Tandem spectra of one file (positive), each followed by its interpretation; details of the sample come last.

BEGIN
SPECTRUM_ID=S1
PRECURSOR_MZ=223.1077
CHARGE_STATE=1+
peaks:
70.0654 ... 13 "C4H8N+"
101.0593 ... 3
120.0809 ... 100 "C8H10N+"
123.0915 ... 3
140.0819 ... 3
155.0811 ... 3
176.1065 ... 3
177.0658 ... 5 "C9H9N2O2+"
205.0970 ... 3
223.1091 ... 11 "C11H15N2O3+ precursor"
END
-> C11H15N2O3+; most likely C11H14N2O3 as [M+H]+. No structure assigned. Likely class: Carboxylic acids and derivatives. RT = 0.6 min

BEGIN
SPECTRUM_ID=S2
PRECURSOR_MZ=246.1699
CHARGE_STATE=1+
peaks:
85.0285 ... 100 "C4H5O2+"
109.1333 ... 5
156.9609 ... 5
246.1688 ... 38 "C12H24NO4+ precursor"
END
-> Composition C12H24NO4+; not identified further. RT = 1.5 min

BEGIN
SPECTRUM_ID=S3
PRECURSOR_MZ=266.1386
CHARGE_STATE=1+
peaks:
74.0603 ... 16 "C3H8NO+"
120.0808 ... 5 "C8H10N+"
163.0390 ... 14 "C9H7O3+"
166.0860 ... 8 "C9H12NO2+"
207.0654 ... 100 "C11H11O4+"
208.0690 ... 5
266.1385 ... 7 "C14H20NO4+ precursor"
END
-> Composition C14H20NO4+; not identified further. RT = 1.1 min

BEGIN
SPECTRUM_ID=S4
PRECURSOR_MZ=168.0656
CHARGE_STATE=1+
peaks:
65.0391 ... 4 "C5H5+"
84.9598 ... 5
111.0442 ... 44 "C6H7O2+"
116.9663 ... 10
121.0756 ... 6
122.0599 ... 36 "C7H8NO+"
123.0818 ... 7
123.0917 ... 33
123.1161 ... 4
125.0600 ... 23 "C7H9O2+"
126.0546 ... 4 "C6H8NO2+"
139.9824 ... 16
141.0544 ... 8 "C7H9O3+"
144.0502 ... 4
149.1079 ... 7
150.0551 ... 74 "C8H8NO2+"
151.0398 ... 6 "C8H7O3+"
168.0655 ... 100 "C8H10NO3+ precursor"
END
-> C8H10NO3+; most likely C8H9NO3 as [M+H]+. No structure assigned. RT = 1.9 min

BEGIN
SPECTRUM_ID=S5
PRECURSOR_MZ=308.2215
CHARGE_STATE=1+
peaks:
50.9796 ... 2
66.8842 ... 2
184.2150 ... 2
195.8677 ... 2
215.1810 ... 2
240.8769 ... 2
290.2119 ... 30 "C18H28NO2+"
308.2216 ... 100 "C18H30NO3+ precursor"
END
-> Composition C18H30NO3+; not identified further. RT = 4.0 min.
Candidates for C18H29NO3 [M+H]+, with the chance of each: O=C(O)CC1(CN2CC3(CCCCC3)CC2=O)CCCCC1 (0.17) | none of these (0.83)

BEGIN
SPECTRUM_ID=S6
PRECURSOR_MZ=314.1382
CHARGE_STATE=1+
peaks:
121.0648 ... 30 "C8H9O+"
145.0285 ... 31 "C9H5O2+"
177.0547 ... 100 "C10H9O3+"
178.0584 ... 5
314.1377 ... 15 "C18H20NO4+ precursor"
END
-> Composition C18H20NO4+; not identified further. Likely class: Phenols. RT = 3.5 min

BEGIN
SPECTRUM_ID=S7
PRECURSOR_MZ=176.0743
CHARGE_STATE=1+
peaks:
56.0500 ... 22 "C3H6N+"
58.0656 ... 35 "C3H8N+"
61.0111 ... 5 "C2H5S+"
70.0654 ... 27 "C4H8N+"
73.0110 ... 28 "C3H5S+"
84.0809 ... 9 "C5H10N+"
87.0263 ... 16 "C4H7S+"
89.0421 ... 24 "C4H9S+"
90.0372 ... 31 "C3H8NS+"
91.0540 ... 3
102.0546 ... 7 "C4H8NO2+"
105.0702 ... 3
113.0422 ... 12 "C6H9S+"
116.0704 ... 7 "C5H10NO2+"
125.0023 ... 4
130.0685 ... 100 "C6H12NS+"
135.0027 ... 3
146.9618 ... 3
149.0230 ... 3
153.0137 ... 5
159.0472 ... 5 "C7H11O2S+"
176.0704 ... 29
END
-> C7H14NO2S+; most likely C7H13NO2S as [M+H]+. No structure assigned. RT = 0.7 min.
Candidates for C7H13NO2S [M+H]+, with the chance of each: 2,2-dimethyl-1,3-thiazinane-4-carboxylic acid, CC1(C)NC(C(=O)O)CCS1 (0.46) | 2-ethyl-1,3-thiazinane-4-carboxylic acid, CCC1NC(C(=O)O)CCS1 (0.11) | none of these (0.43)

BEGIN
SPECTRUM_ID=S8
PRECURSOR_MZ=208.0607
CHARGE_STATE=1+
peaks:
58.0656 ... 6
63.0453 ... 5
73.0048 ... 5
149.0598 ... 34 "C9H9O2+"
162.0552 ... 100 "C9H8NO2+"
166.0875 ... 6
184.9695 ... 41
185.9282 ... 6
203.9388 ... 23
END
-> C10H10NO4+; most likely C10H9NO4 as [M+H]+. No structure assigned. RT = 1.6 min

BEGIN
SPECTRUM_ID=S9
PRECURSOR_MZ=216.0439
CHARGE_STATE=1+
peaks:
70.0654 ... 4 "C4H8N+"
72.0811 ... 4
84.0445 ... 3
113.0166 ... 3
115.0324 ... 4
116.0705 ... 3
127.0323 ... 3
130.0500 ... 3
132.0768 ... 2
143.0274 ... 100 "C5H7N2OS+"
144.0309 ... 2
152.0276 ... 14 "C6H6N3S+"
154.0427 ... 3
174.9913 ... 2
193.0018 ... 2
198.0331 ... 4
216.0439 ... 21 "C7H10N3O3S+ precursor"
END
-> Best ion formula, uncertain: C7H10N3O3S+. RT = 0.4 min

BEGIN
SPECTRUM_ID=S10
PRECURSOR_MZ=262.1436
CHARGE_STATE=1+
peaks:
55.0177 ... 3
84.9595 ... 3
86.0967 ... 6 "C5H12N+"
112.0759 ... 6 "C6H10NO+"
145.0285 ... 19 "C9H5O2+"
177.0548 ... 100 "C10H9O3+"
262.1436 ... 67 "C15H20NO3+ precursor"
END
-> Composition C15H20NO3+; not identified further. RT = 3.8 min

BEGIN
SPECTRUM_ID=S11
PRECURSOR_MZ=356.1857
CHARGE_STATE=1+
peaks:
58.0656 ... 20 "C3H8N+"
68.0565 ... 1
70.0653 ... 8 "C4H8N+"
72.0811 ... 35 "C4H10N+"
103.0388 ... 3 "C4H7O3+"
110.0714 ... 2
176.8856 ... 2
280.1081 ... 4
285.1121 ... 3 "C17H17O4+"
296.1041 ... 3
311.1288 ... 3 "C19H19O4+"
356.1858 ... 100 "C21H26NO4+ precursor"
END
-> Composition C21H26NO4+; not identified further. RT = 2.6 min

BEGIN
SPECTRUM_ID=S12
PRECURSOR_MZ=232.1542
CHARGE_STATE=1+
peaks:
60.0813 ... 10 "C3H10N+"
74.0603 ... 2
84.9596 ... 3
85.0285 ... 100 "C4H5O2+"
86.0317 ... 3
144.1018 ... 2 "C7H14NO2+"
173.0809 ... 14 "C8H13O4+"
232.1544 ... 30 "C11H22NO4+ precursor"
END
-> [M+H]+ of CAR 4:0, C11H21NO4; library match, given at the level the spectrum supports. The spectrum gives chain length, not branching or attachment site. Belongs to acylcarnitine. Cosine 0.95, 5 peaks. RT = 0.6 min

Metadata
Species: Homo sapiens
Mass spectrometer: Q Exactive
Preparation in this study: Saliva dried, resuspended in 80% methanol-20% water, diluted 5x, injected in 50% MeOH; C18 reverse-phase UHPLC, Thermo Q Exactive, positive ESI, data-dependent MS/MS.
Material: saliva
Time: 19:00 h
Extract: 80% methanol
Title: SEED - Saliva Dataset
